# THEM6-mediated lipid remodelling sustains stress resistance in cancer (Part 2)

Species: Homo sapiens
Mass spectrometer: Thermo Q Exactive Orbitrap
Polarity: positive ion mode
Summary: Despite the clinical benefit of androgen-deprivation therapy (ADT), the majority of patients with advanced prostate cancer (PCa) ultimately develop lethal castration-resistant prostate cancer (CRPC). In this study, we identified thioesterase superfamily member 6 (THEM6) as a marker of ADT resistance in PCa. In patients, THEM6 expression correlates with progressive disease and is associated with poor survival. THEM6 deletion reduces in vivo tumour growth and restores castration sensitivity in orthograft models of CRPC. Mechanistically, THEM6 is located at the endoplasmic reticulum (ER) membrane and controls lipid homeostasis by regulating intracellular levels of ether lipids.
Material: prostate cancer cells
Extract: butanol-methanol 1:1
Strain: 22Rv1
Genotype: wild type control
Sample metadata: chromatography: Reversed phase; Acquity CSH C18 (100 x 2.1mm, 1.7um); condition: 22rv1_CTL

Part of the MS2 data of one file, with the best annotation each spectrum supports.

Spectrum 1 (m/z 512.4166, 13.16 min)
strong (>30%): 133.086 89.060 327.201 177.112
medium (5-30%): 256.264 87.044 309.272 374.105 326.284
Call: C26H58NO8+; most likely C26H54O8 as [M+NH4]+. No structure assigned. Likely class: Organooxygen compounds. Confidence 0.95.
Annotated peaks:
  327.201: C14H31O8+
  256.264: C16H34NO+
  177.112: C8H17O4+
  133.086: C6H13O3+
  89.060: C4H9O2+
  87.044: C4H7O2+
Chance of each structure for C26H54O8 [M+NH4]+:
  Dodecylheptaglycol, CCCCCCCCCCCCOCCOCCOCCOCCOCCOCCOCCO: 30%
  CCCCCCCCCCC(C)OCCOCCOCCOCCOCCOCCOCCO (in silico): 5%
  other: 65%

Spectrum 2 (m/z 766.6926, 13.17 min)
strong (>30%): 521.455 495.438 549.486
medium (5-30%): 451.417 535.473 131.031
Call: Level 3: TG 44:1 | C47H88O6 | [M+NH4]+.
Annotated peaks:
  549.486: C35H65O4+
  535.473: C34H63O4+
  521.455: C33H61O4+
  451.417: C29H55O3+

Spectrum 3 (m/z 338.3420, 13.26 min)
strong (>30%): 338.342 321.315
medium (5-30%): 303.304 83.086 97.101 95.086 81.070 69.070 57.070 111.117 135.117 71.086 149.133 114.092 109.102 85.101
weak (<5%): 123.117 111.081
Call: [M+H]+ of FA 22:1 amide, C22H43NO; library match, given at the level the spectrum supports. Compound class: fatty acid amide.
Annotated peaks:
  338.342: C22H44NO+ (precursor)
  321.315: C22H41O+ loss of NH3
  303.304: C22H39+ loss of H2O + NH3
  149.133: C11H17+
  135.117: C10H15+
  123.117: C9H15+
  114.092: C6H12NO+
  111.117: C8H15+
  111.081: C7H11O+
  109.102: C8H13+
  97.101: C7H13+
  95.086: C7H11+
  85.101: C6H13+
  83.086: C6H11+
  81.070: C6H9+
  71.086: C5H11+
  69.070: C5H9+
  57.070: C4H9+

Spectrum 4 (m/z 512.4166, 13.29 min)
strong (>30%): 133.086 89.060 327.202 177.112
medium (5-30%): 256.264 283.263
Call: C26H58NO8+; most likely C26H54O8 as [M+NH4]+. No structure assigned. Likely class: Organooxygen compounds. Confidence 0.95.
Annotated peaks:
  327.202: C14H31O8+
  256.264: C16H34NO+
  177.112: C8H17O4+
  133.086: C6H13O3+
  89.060: C4H9O2+
Chance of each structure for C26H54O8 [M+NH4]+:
  Dodecylheptaglycol, CCCCCCCCCCCCOCCOCCOCCOCCOCCOCCOCCO: 30%
  CCCCCCCCCCC(C)OCCOCCOCCOCCOCCOCCOCCO (in silico): 5%
  other: 65%

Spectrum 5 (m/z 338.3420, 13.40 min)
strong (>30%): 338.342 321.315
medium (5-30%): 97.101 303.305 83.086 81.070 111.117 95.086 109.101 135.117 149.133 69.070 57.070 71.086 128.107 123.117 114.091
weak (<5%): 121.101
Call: FA 22:1 amide, C22H43NO, [M+H]+ (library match). Class: fatty acid amide.
Annotated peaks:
  338.342: C22H44NO+ (precursor)
  321.315: C22H41O+ loss of NH3
  303.305: C22H39+ loss of H2O + NH3
  149.133: C11H17+
  135.117: C10H15+
  128.107: C7H14NO+
  123.117: C9H15+
  121.101: C9H13+
  114.091: C6H12NO+
  111.117: C8H15+
  109.101: C8H13+
  97.101: C7H13+
  95.086: C7H11+
  83.086: C6H11+
  81.070: C6H9+
  71.086: C5H11+
  69.070: C5H9+
  57.070: C4H9+

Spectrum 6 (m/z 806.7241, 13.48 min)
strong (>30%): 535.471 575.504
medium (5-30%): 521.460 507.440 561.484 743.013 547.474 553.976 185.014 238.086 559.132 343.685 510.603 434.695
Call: [M+NH4]+ of TG 47:2, C50H92O6 (rule-based lipid annotation).
Annotated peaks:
  575.504: C37H67O4+
  547.474: C35H63O4+
  535.471: C34H63O4+
  507.440: C32H59O4+

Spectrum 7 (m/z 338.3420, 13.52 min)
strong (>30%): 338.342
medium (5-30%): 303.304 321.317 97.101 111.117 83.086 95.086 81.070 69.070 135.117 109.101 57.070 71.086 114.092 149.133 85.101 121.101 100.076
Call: Composition C22H44NO+; not identified further. Likely class: Fatty Acyls. Confidence 1.00.
Annotated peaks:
  338.342: C22H44NO+ (precursor)
  303.304: C22H39+ loss of H2O + NH3
  149.133: C11H17+
  135.117: C10H15+
  121.101: C9H13+
  114.092: C6H12NO+
  111.117: C8H15+
  109.101: C8H13+
  100.076: C5H10NO+
  97.101: C7H13+
  95.086: C7H11+
  85.101: C6H13+
  83.086: C6H11+
  81.070: C6H9+
  71.086: C5H11+
  69.070: C5H9+
  57.070: C4H9+

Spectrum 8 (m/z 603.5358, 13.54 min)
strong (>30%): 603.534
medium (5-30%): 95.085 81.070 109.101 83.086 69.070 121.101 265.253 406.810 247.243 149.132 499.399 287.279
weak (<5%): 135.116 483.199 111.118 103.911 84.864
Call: C39H71O4+; most likely C39H72O5 as [M+H-H2O]+. No structure assigned. Likely class: Glycerolipids. Confidence 0.96.
Annotated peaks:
  603.534: C39H71O4+ (precursor)
  265.253: C18H33O+
  247.243: C18H31+
  149.132: C11H17+
  135.116: C10H15+
  121.101: C9H13+
  111.118: C8H15+
  109.101: C8H13+
  95.085: C7H11+
  83.086: C6H11+
  81.070: C6H9+
  69.070: C5H9+

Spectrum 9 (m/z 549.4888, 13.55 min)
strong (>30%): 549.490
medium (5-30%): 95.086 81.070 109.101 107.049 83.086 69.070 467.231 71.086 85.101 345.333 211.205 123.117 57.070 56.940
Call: C35H65O4+; most likely C35H66O5 as [M+H-H2O]+. No structure assigned. Likely class: Glycerolipids. Confidence 0.93.
Annotated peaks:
  549.490: C35H65O4+ (precursor)
  211.205: C14H27O+
  123.117: C9H15+
  109.101: C8H13+
  107.049: C7H7O+
  95.086: C7H11+
  85.101: C6H13+
  83.086: C6H11+
  81.070: C6H9+
  71.086: C5H11+
  69.070: C5H9+
  57.070: C4H9+

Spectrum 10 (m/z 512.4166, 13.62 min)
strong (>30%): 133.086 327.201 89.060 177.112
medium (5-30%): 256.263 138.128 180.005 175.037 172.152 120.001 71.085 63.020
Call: Composition C26H58NO8+; not identified further. Likely class: Organooxygen compounds. Confidence 0.99.
Annotated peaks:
  327.201: C14H31O8+
  256.263: C16H34NO+
  177.112: C8H17O4+
  133.086: C6H13O3+
  89.060: C4H9O2+
  71.085: C5H11+

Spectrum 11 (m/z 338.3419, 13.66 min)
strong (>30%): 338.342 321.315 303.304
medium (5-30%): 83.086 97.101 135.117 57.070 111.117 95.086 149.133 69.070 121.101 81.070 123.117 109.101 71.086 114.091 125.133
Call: C22H43NO, seen as [M+H]+: FA 22:1 amide. Compound class: fatty acid amide.
Annotated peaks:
  338.342: C22H44NO+ (precursor)
  321.315: C22H41O+ loss of NH3
  303.304: C22H39+ loss of H2O + NH3
  149.133: C11H17+
  135.117: C10H15+
  125.133: C9H17+
  123.117: C9H15+
  121.101: C9H13+
  114.091: C6H12NO+
  111.117: C8H15+
  109.101: C8H13+
  97.101: C7H13+
  95.086: C7H11+
  83.086: C6H11+
  81.070: C6H9+
  71.086: C5H11+
  69.070: C5H9+
  57.070: C4H9+

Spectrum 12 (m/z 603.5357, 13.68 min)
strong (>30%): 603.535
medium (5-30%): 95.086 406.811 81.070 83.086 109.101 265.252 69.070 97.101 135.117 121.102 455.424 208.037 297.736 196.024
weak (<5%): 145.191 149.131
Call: C39H71O4+; most likely C39H72O5 as [M+H-H2O]+. No structure assigned. Likely class: Glycerolipids. Confidence 0.94.
Annotated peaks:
  603.535: C39H71O4+ (precursor)
  455.424: C32H55O+
  265.252: C18H33O+
  135.117: C10H15+
  121.102: C9H13+
  109.101: C8H13+
  97.101: C7H13+
  95.086: C7H11+
  83.086: C6H11+
  81.070: C6H9+
  69.070: C5H9+

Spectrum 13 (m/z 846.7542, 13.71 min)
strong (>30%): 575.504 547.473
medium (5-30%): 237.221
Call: triacylglycerol; TG 50:3; C53H96O6; [M+NH4]+.
Annotated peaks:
  575.504: C37H67O4+
  547.473: C35H63O4+
  237.221: C16H29O+

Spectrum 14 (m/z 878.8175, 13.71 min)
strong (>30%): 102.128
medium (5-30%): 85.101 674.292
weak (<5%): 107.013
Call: Composition C55H108NO6+; not identified further. Confidence 0.93.
Annotated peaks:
  85.101: C6H13+

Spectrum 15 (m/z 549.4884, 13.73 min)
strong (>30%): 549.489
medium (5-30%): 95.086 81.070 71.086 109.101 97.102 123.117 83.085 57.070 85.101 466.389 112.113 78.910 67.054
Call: C35H65O4+; most likely C35H66O5 as [M+H-H2O]+. No structure assigned. Likely class: Glycerolipids. Confidence 0.94.
Annotated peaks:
  549.489: C35H65O4+ (precursor)
  123.117: C9H15+
  109.101: C8H13+
  97.102: C7H13+
  95.086: C7H11+
  85.101: C6H13+
  83.085: C6H11+
  81.070: C6H9+
  71.086: C5H11+
  67.054: C5H7+
  57.070: C4H9+

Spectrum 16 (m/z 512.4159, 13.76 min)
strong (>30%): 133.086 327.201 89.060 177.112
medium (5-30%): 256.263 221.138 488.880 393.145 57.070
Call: C26H58NO8+; most likely C26H54O8 as [M+NH4]+. No structure assigned. Likely class: Organooxygen compounds. Confidence 0.95.
Annotated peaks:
  327.201: C14H31O8+
  256.263: C16H34NO+
  221.138: C10H21O5+
  177.112: C8H17O4+
  133.086: C6H13O3+
  89.060: C4H9O2+
  57.070: C4H9+
Chance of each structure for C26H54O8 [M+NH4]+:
  Dodecylheptaglycol, CCCCCCCCCCCCOCCOCCOCCOCCOCCOCCOCCO: 30%
  CCCCCCCCCCC(C)OCCOCCOCCOCCOCCOCCOCCO (in silico): 5%
  other: 65%

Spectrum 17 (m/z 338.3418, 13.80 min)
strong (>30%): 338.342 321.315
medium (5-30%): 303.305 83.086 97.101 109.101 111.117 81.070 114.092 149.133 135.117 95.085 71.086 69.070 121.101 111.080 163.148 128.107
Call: Lipid FA 22:1 amide (C22H43NO, [M+H]+), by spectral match. Belongs to fatty acid amide.
Annotated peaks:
  338.342: C22H44NO+ (precursor)
  321.315: C22H41O+ loss of NH3
  303.305: C22H39+ loss of H2O + NH3
  163.148: C12H19+
  149.133: C11H17+
  135.117: C10H15+
  128.107: C7H14NO+
  121.101: C9H13+
  114.092: C6H12NO+
  111.117: C8H15+
  111.080: C7H11O+
  109.101: C8H13+
  97.101: C7H13+
  95.085: C7H11+
  83.086: C6H11+
  81.070: C6H9+
  71.086: C5H11+
  69.070: C5H9+

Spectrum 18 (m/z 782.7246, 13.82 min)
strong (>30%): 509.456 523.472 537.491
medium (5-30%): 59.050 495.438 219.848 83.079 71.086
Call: [M+NH4]+ of TG 45:0, C48H92O6 (rule-based lipid annotation). Only the total of carbons and double bonds is known.
Annotated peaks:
  537.491: C34H65O4+
  523.472: C33H63O4+
  509.456: C32H61O4+
  71.086: C5H11+
  59.050: C3H7O+

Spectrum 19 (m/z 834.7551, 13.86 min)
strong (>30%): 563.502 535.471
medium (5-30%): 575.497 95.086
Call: Tentative composition C52H100NO6+.
Annotated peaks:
  563.502: C36H67O4+
  535.471: C34H63O4+
  95.086: C7H11+

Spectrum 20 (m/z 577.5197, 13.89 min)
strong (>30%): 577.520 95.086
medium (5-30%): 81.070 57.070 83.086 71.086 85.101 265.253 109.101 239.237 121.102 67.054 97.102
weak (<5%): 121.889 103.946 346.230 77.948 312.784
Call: Composition C37H69O4+; not identified further. Likely class: Glycerolipids. Confidence 1.00.
Annotated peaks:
  577.520: C37H69O4+ (precursor)
  265.253: C18H33O+
  239.237: C16H31O+
  121.102: C9H13+
  109.101: C8H13+
  97.102: C7H13+
  95.086: C7H11+
  85.101: C6H13+
  83.086: C6H11+
  81.070: C6H9+
  71.086: C5H11+
  67.054: C5H7+
  57.070: C4H9+
